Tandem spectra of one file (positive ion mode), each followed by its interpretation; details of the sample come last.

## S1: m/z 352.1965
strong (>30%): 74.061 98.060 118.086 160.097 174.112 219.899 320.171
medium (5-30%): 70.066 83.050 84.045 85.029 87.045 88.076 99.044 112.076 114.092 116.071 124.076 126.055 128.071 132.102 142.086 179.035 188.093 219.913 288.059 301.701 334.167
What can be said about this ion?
Likely formula C15H29NO8 ([M+H]+, ion C15H30NO8+). Class: Organooxygen compounds. Estimated probability 0.94. Eluted at 1.0 min.
Peak assignments: 320.171 = C14H26NO7+ (loss of CH4O); 188.093 = C8H14NO4+; 179.035 = C9H7O4+; 174.112 = C8H16NO3+; 160.097 = C7H14NO3+; 142.086 = C7H12NO2+; 132.102 = C6H14NO2+; 128.071 = C6H10NO2+; 126.055 = C6H8NO2+; 124.076 = C7H10NO+; 118.086 = C5H12NO2+; 116.071 = C5H10NO2+; 114.092 = C6H12NO+; 112.076 = C6H10NO+; 99.044 = C5H7O2+; 98.060 = C5H8NO+; 88.076 = C4H10NO+; 87.045 = C4H7O2+; 85.029 = C4H5O2+; 84.045 = C4H6NO+; 83.050 = C5H7O+; 74.061 = C3H8NO+; 70.066 = C4H8N+

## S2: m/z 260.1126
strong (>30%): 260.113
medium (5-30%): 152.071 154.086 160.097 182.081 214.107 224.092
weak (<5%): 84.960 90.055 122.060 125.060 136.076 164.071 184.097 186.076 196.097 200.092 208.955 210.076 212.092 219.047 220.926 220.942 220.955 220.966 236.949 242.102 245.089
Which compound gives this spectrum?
Likely formula C11H17NO6 ([M+H]+, ion C11H18NO6+). Estimated probability 0.94. Eluted at 1.1 min.
Peak assignments: 260.113 = precursor; 242.102 = C11H16NO5+ (loss of H2O); 224.092 = C11H14NO4+ (loss of 2 H2O); 214.107 = C10H16NO4+ (loss of CH2O2); 212.092 = C10H14NO4+ (loss of CH4O2); 210.076 = C10H12NO4+ (loss of CH6O2); 200.092 = C9H14NO4+ (loss of C2H4O2); 196.097 = C10H14NO3+ (loss of CH2O2 + H2O); 186.076 = C8H12NO4+ (loss of C3H6O2); 184.097 = C9H14NO3+ (loss of C2H4O3); 182.081 = C9H12NO3+ (loss of C2H6O3); 164.071 = C9H10NO2+ (loss of C2H8O4); 160.097 = C7H14NO3+; 154.086 = C8H12NO2+; 152.071 = C8H10NO2+; 136.076 = C8H10NO+; 125.060 = C7H9O2+; 122.060 = C7H8NO+; 90.055 = C3H8NO2+

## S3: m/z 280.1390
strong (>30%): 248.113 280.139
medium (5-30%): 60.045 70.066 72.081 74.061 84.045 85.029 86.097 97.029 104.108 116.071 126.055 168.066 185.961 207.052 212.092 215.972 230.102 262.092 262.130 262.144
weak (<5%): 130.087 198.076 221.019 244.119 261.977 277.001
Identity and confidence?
Likely formula C11H21NO7 ([M+H]+, ion C11H22NO7+). Estimated probability 0.96. Eluted at 0.9 min.
Peak assignments: 280.139 = precursor; 248.113 = C10H18NO6+ (loss of CH4O); 244.119 = C11H18NO5+ (loss of 2 H2O); 230.102 = C10H16NO5+ (loss of CH6O2); 212.092 = C10H14NO4+ (loss of CH8O3); 198.076 = C9H12NO4+ (loss of C2H10O3); 168.066 = C8H10NO3+; 130.087 = C6H12NO2+; 126.055 = C6H8NO2+; 116.071 = C5H10NO2+; 104.108 = C5H14NO+; 97.029 = C5H5O2+; 86.097 = C5H12N+; 85.029 = C4H5O2+; 84.045 = C4H6NO+; 74.061 = C3H8NO+; 72.081 = C4H10N+; 70.066 = C4H8N+; 60.045 = C2H6NO+

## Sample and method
Species named by the depositors: Synechococcus and Environmental
Acquired on: Q-Exactive HF
Preparation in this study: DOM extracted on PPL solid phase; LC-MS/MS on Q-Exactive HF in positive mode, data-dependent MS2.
Method: Q-Exactive HF, positive mode, MS2
Title: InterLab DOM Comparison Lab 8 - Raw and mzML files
Tags: InterLab DOM Samples
